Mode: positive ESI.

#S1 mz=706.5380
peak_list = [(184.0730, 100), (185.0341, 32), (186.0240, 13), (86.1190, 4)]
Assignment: PC 30:0, C38H76NO8P, [M+H]+; phosphatidylcholine by its class-specific fragments. RT = 1508 s.
Annotated peaks: 184.0730 = C5H15NO4P+

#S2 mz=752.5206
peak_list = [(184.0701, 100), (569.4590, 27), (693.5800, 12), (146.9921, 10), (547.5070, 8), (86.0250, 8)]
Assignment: Ion formula C40H76NNaO8P+; adduct and structure open. Class: Glycerophospholipids. This ion alone may not settle the call. RT = 1411 s.
Annotated peaks: 547.5070 = C36H67O3+

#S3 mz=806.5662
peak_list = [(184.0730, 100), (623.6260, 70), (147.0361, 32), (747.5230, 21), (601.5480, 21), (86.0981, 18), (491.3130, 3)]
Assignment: Fragments are those of a phosphatidylcholine. Mass fits PC 38:6, C46H80NO8P, as [M+H]+. RT = 1515 s.
Annotated peaks: 184.0730 = C5H15NO4P+

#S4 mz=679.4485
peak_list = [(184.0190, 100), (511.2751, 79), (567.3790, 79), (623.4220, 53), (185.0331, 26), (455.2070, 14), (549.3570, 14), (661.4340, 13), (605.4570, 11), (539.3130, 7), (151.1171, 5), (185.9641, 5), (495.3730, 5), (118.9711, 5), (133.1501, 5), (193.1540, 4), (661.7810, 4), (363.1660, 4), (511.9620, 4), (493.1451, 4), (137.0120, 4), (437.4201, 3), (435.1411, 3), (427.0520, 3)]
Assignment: Level 4: C34H56F2N8O4 | [M+H]+. RT = 1391 s.
Annotated peaks: 661.4340 = C34H55F2N8O3+ (H2O lost) | 623.4220 = C33H55F2N5O4+• | 605.4570 = C33H57F2N7O+• | 567.3790 = C32H48FN6O2+ (C2H9FN2O2 lost) | 539.3130 = C26H41F2N6O4+ (C8H16N2 lost) | 455.2070 = C19H27F2N7O4+• | 193.1540 = C8H21N2O3+

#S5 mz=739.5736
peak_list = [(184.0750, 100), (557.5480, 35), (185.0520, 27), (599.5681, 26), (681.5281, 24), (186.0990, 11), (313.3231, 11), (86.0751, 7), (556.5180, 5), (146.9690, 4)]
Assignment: Ion formula C40H81N2NaO6P+; adduct and structure open. Class: Sphingolipids. This ion alone may not settle the call. RT = 1524 s.
Annotated peaks: 681.5281 = C37H75N2NaO5P+ (C3H6O lost) | 184.0750 = C12H10NO+

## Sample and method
Source: Homo sapiens
Acquired on: Orbitrap Eclipse
Material: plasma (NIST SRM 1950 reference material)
Method: MS/MS in quadrupole linear ion trap
Title: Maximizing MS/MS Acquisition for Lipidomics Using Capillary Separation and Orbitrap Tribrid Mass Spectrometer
